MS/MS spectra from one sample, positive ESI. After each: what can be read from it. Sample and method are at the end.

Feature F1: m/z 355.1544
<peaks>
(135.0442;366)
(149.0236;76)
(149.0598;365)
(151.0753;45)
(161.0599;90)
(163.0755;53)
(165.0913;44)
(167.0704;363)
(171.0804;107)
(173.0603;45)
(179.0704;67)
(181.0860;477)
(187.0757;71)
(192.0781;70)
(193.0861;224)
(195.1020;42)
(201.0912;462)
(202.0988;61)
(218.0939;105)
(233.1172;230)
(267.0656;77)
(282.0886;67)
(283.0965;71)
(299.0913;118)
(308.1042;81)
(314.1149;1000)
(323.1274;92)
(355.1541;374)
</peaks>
The ion is C21H23O5+. Eluted at 25.2 min.
Peak formulas, by exact mass: 355.1541 = C21H23O5+ (precursor) | 314.1149 = C18H18O5+• | 299.0913 = C17H15O5+ (loss of C4H8) | 283.0965 = C17H15O4+ (loss of C4H8O) | 267.0656 = C16H11O4+ (loss of C5H12O) | 233.1172 = C14H17O3+ | 218.0939 = C13H14O3+• | 201.0912 = C13H13O2+ | 195.1020 = C11H15O3+ | 193.0861 = C11H13O3+ | 187.0757 = C12H11O2+ | 181.0860 = C10H13O3+ | 179.0704 = C10H11O3+ | 173.0603 = C11H9O2+ | 171.0804 = C12H11O+ | 167.0704 = C9H11O3+ | 165.0913 = C10H13O2+ | 163.0755 = C10H11O2+ | 161.0599 = C10H9O2+ | 151.0753 = C9H11O2+ | 149.0598 = C9H9O2+ | 149.0236 = C8H5O3+ | 135.0442 = C8H7O2+

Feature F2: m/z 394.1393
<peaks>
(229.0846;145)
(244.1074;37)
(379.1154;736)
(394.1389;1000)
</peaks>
No annotation. Eluted at 25.2 min.

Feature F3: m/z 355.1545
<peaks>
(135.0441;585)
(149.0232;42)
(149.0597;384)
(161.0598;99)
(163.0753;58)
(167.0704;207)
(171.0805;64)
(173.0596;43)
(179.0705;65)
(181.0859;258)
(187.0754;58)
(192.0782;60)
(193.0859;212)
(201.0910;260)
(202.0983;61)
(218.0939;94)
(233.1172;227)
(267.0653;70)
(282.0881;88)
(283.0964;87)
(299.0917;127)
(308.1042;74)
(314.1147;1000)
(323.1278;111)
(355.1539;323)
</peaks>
The ion is C21H23O5+. Eluted at 25.3 min.
Peak formulas, by exact mass: 355.1539 = C21H23O5+ (precursor) | 323.1278 = C20H19O4+ (loss of CH4O) | 314.1147 = C18H18O5+• | 299.0917 = C17H15O5+ (loss of C4H8) | 283.0964 = C17H15O4+ (loss of C4H8O) | 267.0653 = C16H11O4+ (loss of C5H12O) | 233.1172 = C14H17O3+ | 201.0910 = C13H13O2+ | 193.0859 = C11H13O3+ | 187.0754 = C12H11O2+ | 181.0859 = C10H13O3+ | 179.0705 = C10H11O3+ | 173.0596 = C11H9O2+ | 171.0805 = C12H11O+ | 167.0704 = C9H11O3+ | 163.0753 = C10H11O2+ | 161.0598 = C10H9O2+ | 149.0597 = C9H9O2+ | 149.0232 = C8H5O3+ | 135.0441 = C8H7O2+

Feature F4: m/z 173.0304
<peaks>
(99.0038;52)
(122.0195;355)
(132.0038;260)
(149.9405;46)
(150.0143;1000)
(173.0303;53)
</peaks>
Unknown. Eluted at 25.3 min.

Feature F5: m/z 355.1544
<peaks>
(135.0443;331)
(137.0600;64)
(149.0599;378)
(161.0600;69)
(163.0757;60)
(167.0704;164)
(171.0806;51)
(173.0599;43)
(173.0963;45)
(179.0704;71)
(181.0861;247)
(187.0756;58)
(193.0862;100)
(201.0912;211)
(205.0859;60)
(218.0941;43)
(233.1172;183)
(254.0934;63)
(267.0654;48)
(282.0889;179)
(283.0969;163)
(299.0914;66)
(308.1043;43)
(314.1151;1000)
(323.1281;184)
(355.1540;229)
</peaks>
The ion is C21H23O5+. Eluted at 25.4 min.
Peak formulas, by exact mass: 355.1540 = C21H23O5+ (precursor) | 323.1281 = C20H19O4+ (loss of CH4O) | 314.1151 = C18H18O5+• | 299.0914 = C17H15O5+ (loss of C4H8) | 283.0969 = C17H15O4+ (loss of C4H8O) | 282.0889 = C17H14O4+• | 267.0654 = C16H11O4+ (loss of C5H12O) | 233.1172 = C14H17O3+ | 205.0859 = C12H13O3+ | 201.0912 = C13H13O2+ | 193.0862 = C11H13O3+ | 187.0756 = C12H11O2+ | 181.0861 = C10H13O3+ | 179.0704 = C10H11O3+ | 173.0963 = C12H13O+ | 173.0599 = C11H9O2+ | 171.0806 = C12H11O+ | 167.0704 = C9H11O3+ | 163.0757 = C10H11O2+ | 161.0600 = C10H9O2+ | 149.0599 = C9H9O2+ | 137.0600 = C8H9O2+ | 135.0443 = C8H7O2+

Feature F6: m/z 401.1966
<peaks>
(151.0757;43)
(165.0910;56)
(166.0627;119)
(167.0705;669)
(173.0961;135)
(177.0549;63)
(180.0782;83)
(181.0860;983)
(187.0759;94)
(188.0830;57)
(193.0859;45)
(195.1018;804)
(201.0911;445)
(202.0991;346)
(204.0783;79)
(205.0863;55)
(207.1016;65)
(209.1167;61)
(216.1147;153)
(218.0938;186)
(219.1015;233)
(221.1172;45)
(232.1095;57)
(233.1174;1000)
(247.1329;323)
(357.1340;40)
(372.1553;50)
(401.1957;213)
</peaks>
The ion is C23H29O6+. Eluted at 25.4 min.
Peak formulas, by exact mass: 401.1957 = C23H29O6+ (precursor) | 357.1340 = C20H21O6+ (loss of C3H8) | 247.1329 = C15H19O3+ | 233.1174 = C14H17O3+ | 221.1172 = C13H17O3+ | 219.1015 = C13H15O3+ | 218.0938 = C13H14O3+• | 216.1147 = C14H16O2+• | 209.1167 = C12H17O3+ | 207.1016 = C12H15O3+ | 205.0863 = C12H13O3+ | 202.0991 = C13H14O2+• | 201.0911 = C13H13O2+ | 195.1018 = C11H15O3+ | 193.0859 = C11H13O3+ | 187.0759 = C12H11O2+ | 181.0860 = C10H13O3+ | 177.0549 = C10H9O3+ | 173.0961 = C12H13O+ | 167.0705 = C9H11O3+ | 166.0627 = C9H10O3+• | 165.0910 = C10H13O2+ | 151.0757 = C9H11O2+

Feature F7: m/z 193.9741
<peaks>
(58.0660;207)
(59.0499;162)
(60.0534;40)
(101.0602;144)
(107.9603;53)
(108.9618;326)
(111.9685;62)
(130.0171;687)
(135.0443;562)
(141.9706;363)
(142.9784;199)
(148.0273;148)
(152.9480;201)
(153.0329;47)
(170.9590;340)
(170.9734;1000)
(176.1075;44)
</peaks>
No confident match or formula. Eluted at 25.4 min.

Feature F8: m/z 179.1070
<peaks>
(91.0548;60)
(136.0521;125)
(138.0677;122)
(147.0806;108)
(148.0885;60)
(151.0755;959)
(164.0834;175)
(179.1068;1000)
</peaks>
The ion is C11H15O2+. May be an in-source fragment. Eluted at 25.4 min.
Peak formulas, by exact mass: 179.1068 = C11H15O2+ (precursor) | 164.0834 = C10H12O2+• | 151.0755 = C9H11O2+ (loss of C2H4) | 147.0806 = C10H11O+ (loss of CH4O) | 138.0677 = C8H10O2+• | 136.0521 = C8H8O2+• | 91.0548 = C7H7+ (loss of C4H8O2)

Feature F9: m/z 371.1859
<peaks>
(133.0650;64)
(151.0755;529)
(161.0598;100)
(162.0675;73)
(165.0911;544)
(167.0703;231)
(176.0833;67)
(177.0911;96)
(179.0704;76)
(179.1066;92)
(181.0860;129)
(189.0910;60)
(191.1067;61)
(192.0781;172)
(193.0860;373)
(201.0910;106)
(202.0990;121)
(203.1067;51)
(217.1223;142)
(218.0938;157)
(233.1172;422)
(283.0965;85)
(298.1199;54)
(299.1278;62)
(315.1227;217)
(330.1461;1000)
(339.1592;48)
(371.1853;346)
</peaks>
The ion is C22H27O5+. Eluted at 25.5 min.
Peak formulas, by exact mass: 371.1853 = C22H27O5+ (precursor) | 339.1592 = C21H23O4+ (loss of CH4O) | 330.1461 = C19H22O5+• | 315.1227 = C18H19O5+ (loss of C4H8) | 299.1278 = C18H19O4+ (loss of C4H8O) | 283.0965 = C17H15O4+ (loss of C5H12O) | 233.1172 = C14H17O3+ | 218.0938 = C13H14O3+• | 217.1223 = C14H17O2+ | 203.1067 = C13H15O2+ | 202.0990 = C13H14O2+• | 201.0910 = C13H13O2+ | 193.0860 = C11H13O3+ | 192.0781 = C11H12O3+• | 191.1067 = C12H15O2+ | 189.0910 = C12H13O2+ | 181.0860 = C10H13O3+ | 179.1066 = C11H15O2+ | 179.0704 = C10H11O3+ | 177.0911 = C11H13O2+ | 167.0703 = C9H11O3+ | 165.0911 = C10H13O2+ | 161.0598 = C10H9O2+ | 151.0755 = C9H11O2+ | 133.0650 = C9H9O+

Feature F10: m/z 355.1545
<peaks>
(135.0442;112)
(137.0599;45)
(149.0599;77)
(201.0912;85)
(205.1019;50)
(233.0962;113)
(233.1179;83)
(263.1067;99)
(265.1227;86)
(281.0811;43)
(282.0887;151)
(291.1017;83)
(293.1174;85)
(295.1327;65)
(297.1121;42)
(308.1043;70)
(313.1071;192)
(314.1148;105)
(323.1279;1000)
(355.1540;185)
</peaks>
The ion is C21H23O5+. Eluted at 25.5 min.
Peak formulas, by exact mass: 355.1540 = C21H23O5+ (precursor) | 323.1279 = C20H19O4+ (loss of CH4O) | 314.1148 = C18H18O5+• | 313.1071 = C18H17O5+ (loss of C3H6) | 297.1121 = C18H17O4+ (loss of C3H6O) | 295.1327 = C19H19O3+ (loss of C2H4O2) | 293.1174 = C19H17O3+ (loss of C2H6O2) | 291.1017 = C19H15O3+ (loss of C2H8O2) | 282.0887 = C17H14O4+• | 281.0811 = C17H13O4+ (loss of C4H10O) | 265.1227 = C18H17O2+ (loss of C3H6O3) | 263.1067 = C18H15O2+ (loss of C3H8O3) | 233.1179 = C14H17O3+ | 233.0962 = C17H13O+ | 205.1019 = C16H13+ | 201.0912 = C13H13O2+ | 149.0599 = C9H9O2+ | 137.0599 = C8H9O2+ | 135.0442 = C8H7O2+

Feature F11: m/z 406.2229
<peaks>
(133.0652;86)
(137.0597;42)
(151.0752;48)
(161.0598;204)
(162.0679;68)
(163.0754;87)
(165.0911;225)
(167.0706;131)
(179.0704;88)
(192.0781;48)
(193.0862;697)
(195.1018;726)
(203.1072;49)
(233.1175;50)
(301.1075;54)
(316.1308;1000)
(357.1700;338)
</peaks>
The ion is C22H32NO6+. Eluted at 25.5 min.
Peak formulas, by exact mass: 357.1700 = C21H25O5+ (loss of CH7NO) | 316.1308 = C18H20O5+• | 233.1175 = C14H17O3+ | 203.1072 = C13H15O2+ | 195.1018 = C11H15O3+ | 193.0862 = C11H13O3+ | 179.0704 = C10H11O3+ | 167.0706 = C9H11O3+ | 165.0911 = C10H13O2+ | 163.0754 = C10H11O2+ | 161.0598 = C10H9O2+ | 151.0752 = C9H11O2+ | 137.0597 = C8H9O2+ | 133.0652 = C9H9O+

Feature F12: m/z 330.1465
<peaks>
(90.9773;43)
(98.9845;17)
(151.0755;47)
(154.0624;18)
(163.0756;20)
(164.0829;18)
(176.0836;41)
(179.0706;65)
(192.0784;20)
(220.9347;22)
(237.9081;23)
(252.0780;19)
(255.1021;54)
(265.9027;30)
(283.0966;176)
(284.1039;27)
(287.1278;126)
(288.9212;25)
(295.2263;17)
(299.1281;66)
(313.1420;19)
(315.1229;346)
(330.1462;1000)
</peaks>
No confident match or formula. Eluted at 25.5 min.

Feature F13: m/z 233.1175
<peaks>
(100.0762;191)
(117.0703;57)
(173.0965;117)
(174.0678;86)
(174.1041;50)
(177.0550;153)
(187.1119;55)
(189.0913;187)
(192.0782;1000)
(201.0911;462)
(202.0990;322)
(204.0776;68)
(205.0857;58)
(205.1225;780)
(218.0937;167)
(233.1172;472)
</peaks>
The ion is C14H17O3+. Eluted at 25.5 min.
Peak formulas, by exact mass: 233.1172 = C14H17O3+ (precursor) | 218.0937 = C13H14O3+• | 205.1225 = C13H17O2+ (loss of CO) | 205.0857 = C12H13O3+ (loss of C2H4) | 202.0990 = C13H14O2+• | 201.0911 = C13H13O2+ (loss of CH4O) | 192.0782 = C11H12O3+• | 189.0913 = C12H13O2+ (loss of C2H4O) | 187.1119 = C13H15O+ (loss of CH2O2) | 177.0550 = C10H9O3+ (loss of C4H8) | 173.0965 = C12H13O+ (loss of C2H4O2) | 117.0703 = C9H9+

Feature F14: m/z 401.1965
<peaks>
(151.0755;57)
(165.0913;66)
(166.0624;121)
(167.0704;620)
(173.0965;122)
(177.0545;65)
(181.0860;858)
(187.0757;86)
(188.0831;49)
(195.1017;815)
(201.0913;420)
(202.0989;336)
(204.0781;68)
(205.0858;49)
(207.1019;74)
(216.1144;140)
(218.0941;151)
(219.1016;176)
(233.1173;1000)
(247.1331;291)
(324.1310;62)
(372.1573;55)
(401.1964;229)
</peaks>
The ion is C23H29O6+. Eluted at 25.5 min.
Peak formulas, by exact mass: 401.1964 = C23H29O6+ (precursor) | 247.1331 = C15H19O3+ | 233.1173 = C14H17O3+ | 219.1016 = C13H15O3+ | 218.0941 = C13H14O3+• | 216.1144 = C14H16O2+• | 207.1019 = C12H15O3+ | 205.0858 = C12H13O3+ | 202.0989 = C13H14O2+• | 201.0913 = C13H13O2+ | 195.1017 = C11H15O3+ | 187.0757 = C12H11O2+ | 181.0860 = C10H13O3+ | 177.0545 = C10H9O3+ | 173.0965 = C12H13O+ | 167.0704 = C9H11O3+ | 166.0624 = C9H10O3+• | 165.0913 = C10H13O2+ | 151.0755 = C9H11O2+

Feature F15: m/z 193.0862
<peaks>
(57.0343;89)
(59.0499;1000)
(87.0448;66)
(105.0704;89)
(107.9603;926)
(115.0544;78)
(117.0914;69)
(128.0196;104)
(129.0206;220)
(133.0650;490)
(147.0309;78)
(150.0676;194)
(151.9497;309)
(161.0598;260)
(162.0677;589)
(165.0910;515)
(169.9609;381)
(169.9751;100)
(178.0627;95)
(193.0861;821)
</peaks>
The ion is C11H13O3+. Eluted at 25.5 min.
Peak formulas, by exact mass: 193.0861 = C11H13O3+ (precursor) | 165.0910 = C10H13O2+ (loss of CO) | 162.0677 = C10H10O2+• | 161.0598 = C10H9O2+ (loss of CH4O) | 150.0676 = C9H10O2+• | 133.0650 = C9H9O+ (loss of C2H4O2) | 115.0544 = C9H7+ (loss of C2H6O3) | 105.0704 = C8H9+ (loss of C3H4O3) | 87.0448 = C4H7O2+ | 59.0499 = C3H7O+ | 57.0343 = C3H5O+

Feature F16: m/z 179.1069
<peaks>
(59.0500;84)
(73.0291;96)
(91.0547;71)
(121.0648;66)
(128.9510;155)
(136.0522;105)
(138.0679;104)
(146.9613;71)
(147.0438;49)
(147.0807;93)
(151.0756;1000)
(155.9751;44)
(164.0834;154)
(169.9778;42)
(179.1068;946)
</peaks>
The ion is C11H15O2+. May be an in-source fragment. Eluted at 25.5 min.
Peak formulas, by exact mass: 179.1068 = C11H15O2+ (precursor) | 164.0834 = C10H12O2+• | 151.0756 = C9H11O2+ (loss of C2H4) | 147.0807 = C10H11O+ (loss of CH4O) | 138.0679 = C8H10O2+• | 136.0522 = C8H8O2+• | 121.0648 = C8H9O+ (loss of C3H6O) | 91.0547 = C7H7+ (loss of C4H8O2) | 73.0291 = C3H5O2+ | 59.0500 = C3H7O+

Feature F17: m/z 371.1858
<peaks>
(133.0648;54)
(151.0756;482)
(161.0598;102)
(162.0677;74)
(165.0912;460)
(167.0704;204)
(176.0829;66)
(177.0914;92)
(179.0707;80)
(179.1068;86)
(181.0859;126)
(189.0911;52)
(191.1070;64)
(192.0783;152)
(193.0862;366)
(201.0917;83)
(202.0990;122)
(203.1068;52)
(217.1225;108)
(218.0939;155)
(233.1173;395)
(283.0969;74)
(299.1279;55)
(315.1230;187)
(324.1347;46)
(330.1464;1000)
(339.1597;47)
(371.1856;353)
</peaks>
The ion is C22H27O5+. Eluted at 25.5 min.
Peak formulas, by exact mass: 371.1856 = C22H27O5+ (precursor) | 339.1597 = C21H23O4+ (loss of CH4O) | 330.1464 = C19H22O5+• | 315.1230 = C18H19O5+ (loss of C4H8) | 299.1279 = C18H19O4+ (loss of C4H8O) | 283.0969 = C17H15O4+ (loss of C5H12O) | 233.1173 = C14H17O3+ | 218.0939 = C13H14O3+• | 217.1225 = C14H17O2+ | 203.1068 = C13H15O2+ | 202.0990 = C13H14O2+• | 201.0917 = C13H13O2+ | 193.0862 = C11H13O3+ | 192.0783 = C11H12O3+• | 191.1070 = C12H15O2+ | 189.0911 = C12H13O2+ | 181.0859 = C10H13O3+ | 179.1068 = C11H15O2+ | 179.0707 = C10H11O3+ | 177.0914 = C11H13O2+ | 167.0704 = C9H11O3+ | 165.0912 = C10H13O2+ | 161.0598 = C10H9O2+ | 151.0756 = C9H11O2+ | 133.0648 = C9H9O+

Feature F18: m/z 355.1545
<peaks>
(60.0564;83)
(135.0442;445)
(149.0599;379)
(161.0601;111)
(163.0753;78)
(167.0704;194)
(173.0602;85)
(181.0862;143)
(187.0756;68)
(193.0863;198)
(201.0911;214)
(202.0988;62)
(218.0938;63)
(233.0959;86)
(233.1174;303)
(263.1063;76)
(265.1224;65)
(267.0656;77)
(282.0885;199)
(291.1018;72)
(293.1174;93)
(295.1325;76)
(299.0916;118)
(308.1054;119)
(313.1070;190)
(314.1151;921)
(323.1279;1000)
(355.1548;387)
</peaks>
The ion is C21H23O5+. Eluted at 25.6 min.
Peak formulas, by exact mass: 355.1548 = C21H23O5+ (precursor) | 323.1279 = C20H19O4+ (loss of CH4O) | 314.1151 = C18H18O5+• | 313.1070 = C18H17O5+ (loss of C3H6) | 308.1054 = C19H16O4+• | 299.0916 = C17H15O5+ (loss of C4H8) | 295.1325 = C19H19O3+ (loss of C2H4O2) | 293.1174 = C19H17O3+ (loss of C2H6O2) | 291.1018 = C19H15O3+ (loss of C2H8O2) | 282.0885 = C17H14O4+• | 267.0656 = C16H11O4+ (loss of C5H12O) | 265.1224 = C18H17O2+ (loss of C3H6O3) | 263.1063 = C18H15O2+ (loss of C3H8O3) | 233.1174 = C14H17O3+ | 233.0959 = C17H13O+ | 201.0911 = C13H13O2+ | 193.0863 = C11H13O3+ | 187.0756 = C12H11O2+ | 181.0862 = C10H13O3+ | 173.0602 = C11H9O2+ | 167.0704 = C9H11O3+ | 163.0753 = C10H11O2+ | 161.0601 = C10H9O2+ | 149.0599 = C9H9O2+ | 135.0442 = C8H7O2+

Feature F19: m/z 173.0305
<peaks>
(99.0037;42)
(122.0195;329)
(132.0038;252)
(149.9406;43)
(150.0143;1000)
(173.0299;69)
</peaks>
Not annotated. Eluted at 25.6 min.

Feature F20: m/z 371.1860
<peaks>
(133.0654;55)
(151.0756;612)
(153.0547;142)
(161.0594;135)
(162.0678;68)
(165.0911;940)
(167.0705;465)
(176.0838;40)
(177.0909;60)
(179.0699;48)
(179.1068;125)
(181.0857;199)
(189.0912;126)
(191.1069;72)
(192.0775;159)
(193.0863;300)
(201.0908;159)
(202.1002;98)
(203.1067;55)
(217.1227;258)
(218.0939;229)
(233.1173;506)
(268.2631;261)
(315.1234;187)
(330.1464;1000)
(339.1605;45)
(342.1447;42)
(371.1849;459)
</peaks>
The ion is C22H27O5+. Eluted at 25.7 min.
Peak formulas, by exact mass: 371.1849 = C22H27O5+ (precursor) | 339.1605 = C21H23O4+ (loss of CH4O) | 330.1464 = C19H22O5+• | 315.1234 = C18H19O5+ (loss of C4H8) | 233.1173 = C14H17O3+ | 218.0939 = C13H14O3+• | 217.1227 = C14H17O2+ | 203.1067 = C13H15O2+ | 201.0908 = C13H13O2+ | 193.0863 = C11H13O3+ | 191.1069 = C12H15O2+ | 189.0912 = C12H13O2+ | 181.0857 = C10H13O3+ | 179.1068 = C11H15O2+ | 179.0699 = C10H11O3+ | 177.0909 = C11H13O2+ | 167.0705 = C9H11O3+ | 165.0911 = C10H13O2+ | 161.0594 = C10H9O2+ | 153.0547 = C8H9O3+ | 151.0756 = C9H11O2+ | 133.0654 = C9H9O+

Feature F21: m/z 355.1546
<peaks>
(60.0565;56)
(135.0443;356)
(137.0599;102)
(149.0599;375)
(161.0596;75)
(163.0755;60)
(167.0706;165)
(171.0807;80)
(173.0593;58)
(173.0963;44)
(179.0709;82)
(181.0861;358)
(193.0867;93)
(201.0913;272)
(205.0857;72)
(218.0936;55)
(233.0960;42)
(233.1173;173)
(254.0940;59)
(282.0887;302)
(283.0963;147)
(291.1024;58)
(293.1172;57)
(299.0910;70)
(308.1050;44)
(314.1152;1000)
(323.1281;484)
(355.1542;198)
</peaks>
The ion is C21H23O5+. Eluted at 25.7 min.
Peak formulas, by exact mass: 355.1542 = C21H23O5+ (precursor) | 323.1281 = C20H19O4+ (loss of CH4O) | 314.1152 = C18H18O5+• | 293.1172 = C19H17O3+ (loss of C2H6O2) | 291.1024 = C19H15O3+ (loss of C2H8O2) | 283.0963 = C17H15O4+ (loss of C4H8O) | 282.0887 = C17H14O4+• | 233.1173 = C14H17O3+ | 233.0960 = C17H13O+ | 205.0857 = C12H13O3+ | 201.0913 = C13H13O2+ | 193.0867 = C11H13O3+ | 181.0861 = C10H13O3+ | 179.0709 = C10H11O3+ | 173.0963 = C12H13O+ | 173.0593 = C11H9O2+ | 171.0807 = C12H11O+ | 167.0706 = C9H11O3+ | 163.0755 = C10H11O2+ | 161.0596 = C10H9O2+ | 149.0599 = C9H9O2+ | 137.0599 = C8H9O2+ | 135.0443 = C8H7O2+

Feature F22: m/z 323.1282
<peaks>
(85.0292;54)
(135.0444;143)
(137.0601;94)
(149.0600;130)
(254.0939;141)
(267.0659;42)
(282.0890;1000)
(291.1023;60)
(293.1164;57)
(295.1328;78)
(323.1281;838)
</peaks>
The ion is C20H19O4+. May be an in-source fragment of F21. Eluted at 25.7 min.
Peak formulas, by exact mass: 323.1281 = C20H19O4+ (precursor) | 295.1328 = C19H19O3+ (loss of CO) | 291.1023 = C19H15O3+ (loss of CH4O) | 282.0890 = C17H14O4+• | 267.0659 = C16H11O4+ (loss of C4H8) | 254.0939 = C16H14O3+• | 149.0600 = C9H9O2+ | 137.0601 = C8H9O2+ | 135.0444 = C8H7O2+ | 85.0292 = C4H5O2+

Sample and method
Organism: Piper nigrum
Instrument: Q Exactive
Study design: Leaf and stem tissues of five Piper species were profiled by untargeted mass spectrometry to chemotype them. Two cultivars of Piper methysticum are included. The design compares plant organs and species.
Material: leaf
Project: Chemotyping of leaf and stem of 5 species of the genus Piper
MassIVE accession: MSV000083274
